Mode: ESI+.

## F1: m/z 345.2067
**over 50%** 345.2061 [C21H29O4+ (precursor)]
**20 to 50%** 121.0649 [C8H9O+]
**5 to 20%** 55.0158; 119.9202; 239.1426 [C17H19O+]; 301.1796 [C19H25O3+]
Result: Ion formula C21H29O4+; adduct and structure open. Confidence 0.92. Eluted at 4.2 min.
Ranked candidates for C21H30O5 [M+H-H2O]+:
- Hydrocortisone, CC12CCC(=O)C=C1CCC1C2C(O)CC2(C)C1CCC2(O)C(=O)CO: 0.30
- none of these: 0.70

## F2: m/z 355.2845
**over 50%** 67.0547 [C5H7+]; 69.0703 [C5H9+]; 81.0701 [C6H9+]; 83.0858 [C6H11+]; 95.0855 [C7H11+]; 109.1012 [C8H13+]; 355.2847 [C21H39O4+ (precursor)]
**20 to 50%** 55.0547 [C4H7+]; 57.0704 [C4H9+]; 71.0859 [C5H11+]; 79.0545 [C6H7+]; 93.0701 [C7H9+]; 97.1010 [C7H13+]; 123.1171 [C9H15+]; 155.1429; 263.2372 [C18H31O+]
**5 to 20%** 57.0340 [C3H5O+]; 85.1013 [C6H13+]; 91.0543 [C7H7+]; 95.0160; 97.0649 [C6H9O+]; 107.0860 [C8H11+]; 111.0805 [C7H11O+]; 111.1168 [C8H15+]; 121.1012 [C9H13+]; 122.1043; 133.1012 [C10H13+]; 135.1174 [C10H15+]; 137.1324 [C10H17+]; 141.1274; 147.1167; 149.1322 [C11H17+]; 151.1123 [C10H15O+]; 173.1183; 245.2268; 281.2482 [C18H33O2+]
Result: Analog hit: MG 18:1 | [M+H-H2O]+ | delta +15.9949 | +O. That gives C21H39O4+. Reads as an extra oxygen (hydroxylated or oxidized form). The scaffold is a hypothesis. Eluted at 6.7 min.

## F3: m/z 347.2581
**over 50%** 71.0860 [C5H11+]; 347.2583 [C22H35O3+ (precursor)]
**20 to 50%** 69.0700 [C5H9+]; 81.0700 [C6H9+]; 91.0541 [C7H7+]; 93.0704 [C7H9+]; 95.0854 [C7H11+]; 99.0805 [C6H11O+]; 119.0855 [C9H11+]; 131.0856 [C10H11+]; 145.1017 [C11H13+]; 147.1166 [C11H15+]; 231.1747 [C16H23O+]; 233.1531 [C15H21O2+]; 311.2372 [C22H31O+]; 329.2086
**5 to 20%** 54.9831; 79.0544 [C6H7+]
Result: Ion formula C22H35O3+; adduct and structure open. Likely class: Fatty Acyls. Confidence 0.98. Eluted at 7.1 min.

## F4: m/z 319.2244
**over 50%** 319.2235 [C18H32NaO3+ (precursor)]
**20 to 50%** 89.0597; 95.0857 [C7H11+]
**5 to 20%** 57.0704 [C4H9+]; 67.0546 [C5H7+]; 79.0542 [C6H7+]; 81.0702 [C6H9+]; 93.0699 [C7H9+]; 105.0703 [C8H9+]; 109.1013 [C8H13+]; 135.1166 [C10H15+]
**up to 5%** 71.0858 [C5H11+]; 72.9583; 91.0541 [C7H7+]; 104.0900; 106.8735; 111.9950; 117.9747; 123.1165 [C9H15+]; 166.0199; 265.1809
Result: Ion formula C18H32NaO3+; adduct and structure open. This ion alone may not settle the call. Confidence 0.90. Eluted at 7.2 min.

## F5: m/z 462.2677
**over 50%** 126.0220 [C2H8NO3S+]; 161.1325 [C12H17+]; 337.2524 [C24H33O+]; 462.2672 [C26H40NO4S+ (precursor)]
**20 to 50%** 147.1169 [C11H15+]; 159.1174 [C12H15+]; 173.1326 [C13H17+]; 199.1483 [C15H19+]; 319.2433 [C24H31+]
**5 to 20%** 81.0704 [C6H9+]; 85.0648 [C5H9O+]; 145.1017 [C11H13+]; 149.1321 [C11H17+]; 163.1122 [C11H15O+]; 175.1125 [C12H15O+]; 185.1319 [C14H17+]; 208.0640 [C7H14NO4S+]; 209.1320 [C16H17+]; 213.1636 [C16H21+]; 223.1485 [C17H19+]; 227.1412; 423.7569
Result: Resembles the [M+H-2H2O]+ spectrum of taurohyocholic acid (CC(CCC(=O)NCCS(=O)(=O)O)C1CCC2C3C(O)C(O)C4CC(O)CCC4(C)C3CCC12C, m/z 480.2778); the precursor differs by -H2O. Ion formula C26H40NO4S+. The scaffold is a hypothesis. Eluted at 3.8 min.

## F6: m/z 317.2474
**over 50%** 317.2468 [C21H33O2+ (precursor)]
**20 to 50%** 91.0542 [C7H7+]; 105.0699 [C8H9+]; 131.0854 [C10H11+]; 145.1015 [C11H13+]; 169.1014 [C13H13+]; 285.2213 [C20H29O+]
**5 to 20%** 55.0548 [C4H7+]; 67.0546 [C5H7+]; 69.0703 [C5H9+]; 81.0701 [C6H9+]; 93.0700 [C7H9+]; 95.0854 [C7H11+]; 117.0701 [C9H9+]; 119.0856 [C9H11+]; 129.0701 [C10H9+]; 133.1013 [C10H13+]; 141.0699 [C11H9+]; 147.1170 [C11H15+]; 159.1170 [C12H15+]; 161.1324 [C12H17+]; 173.1327 [C13H17+]; 183.1167; 187.1116 [C13H15O+]; 187.1476 [C14H19+]; 189.1638 [C14H21+]; 197.1316; 201.1268 [C14H17O+]; 243.2109 [C18H27+]; 267.2104 [C20H27+]
**up to 5%** 121.1014 [C9H13+]; 161.0961 [C11H13O+]; 171.1171 [C13H15+]; 201.1641 [C15H21+]; 257.1887; 257.2262 [C19H29+]
Result: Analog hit: FA 20:4;O | [M+H-H2O]+ | delta +14.0157 | +CH2. That gives C21H33O2+. Reads as one more CH2 (methylated form or homolog). Eluted at 7.3 min.

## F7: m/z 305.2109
**over 50%** 107.0491 [C7H7O+]; 149.0962 [C10H13O+]; 177.1270 [C12H17O+]; 305.2110 [C19H29O3+ (precursor)]
**20 to 50%** 71.0859 [C5H11+]; 79.0546 [C6H7+]; 81.0701 [C6H9+]; 91.0545 [C7H7+]; 93.0700 [C7H9+]; 95.0856 [C7H11+]; 107.0854 [C8H11+]; 135.0804 [C9H11O+]; 151.1116; 175.1119 [C12H15O+]; 273.1849
**5 to 20%** 55.0184 [C3H3O+]; 67.0545 [C5H7+]; 69.0703 [C5H9+]; 95.0492 [C6H7O+]; 97.0649 [C6H9O+]; 99.0804 [C6H11O+]; 105.0699 [C8H9+]; 111.0803 [C7H11O+]; 117.0698 [C9H9+]; 119.0854 [C9H11+]; 121.0652 [C8H9O+]; 123.0806 [C8H11O+]; 131.0857 [C10H11+]; 133.0653 [C9H9O+]; 145.1014 [C11H13+]; 147.1173 [C11H15+]; 157.1009 [C12H13+]; 159.0813 [C11H11O+]; 161.0964 [C11H13O+]; 163.1115 [C11H15O+]; 189.1270 [C13H17O+]
Result: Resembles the [M+H-H2O]+ spectrum of FA 18:3;O2 (m/z 293.2111); the precursor differs by +C. Ion formula C19H29O3+. The link is tentative. Eluted at 6.0 min.

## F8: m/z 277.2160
**over 50%** 277.2160 [C18H29O2+ (precursor)]
**20 to 50%** 81.0702 [C6H9+]; 93.0700 [C7H9+]; 95.0855 [C7H11+]; 107.0854 [C8H11+]; 121.1012 [C9H13+]; 135.1169 [C10H15+]; 149.1326 [C11H17+]
**5 to 20%** 67.0547 [C5H7+]; 69.0703 [C5H9+]; 71.0859; 79.0545 [C6H7+]; 83.0858 [C6H11+]; 91.0543 [C7H7+]; 99.0804 [C6H11O+]; 105.0700 [C8H9+]; 109.1013 [C8H13+]; 119.0855 [C9H11+]; 133.1010 [C10H13+]; 145.1010 [C11H13+]; 147.1170 [C11H15+]; 161.1328 [C12H17+]; 163.1120 [C11H15O+]; 171.1171; 259.2052 [C18H27O+]
**up to 5%** 55.0548 [C4H7+]; 97.0648 [C6H9O+]; 97.1009 [C7H13+]; 117.0697 [C9H9+]; 141.1274; 151.1121; 163.1477 [C12H19+]; 175.1488 [C13H19+]; 217.1962; 241.1949 [C18H25+]; 253.8801
Result: Lipid FA 18:3;O (C18H30O3, [M+H-H2O]+), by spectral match. Eluted at 5.5 min.

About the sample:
Source: Mus musculus
Mass spectrometer: Q Exactive
Preparation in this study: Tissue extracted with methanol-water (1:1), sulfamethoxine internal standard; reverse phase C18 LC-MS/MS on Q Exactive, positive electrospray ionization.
Sample metadata: extract: methanol-water (1:1); material: adrenal gland; method: C18 reverse phase, positive ESI, Q Exactive; sex: female
Dataset: ABX 3D Mouse Plates 17-21
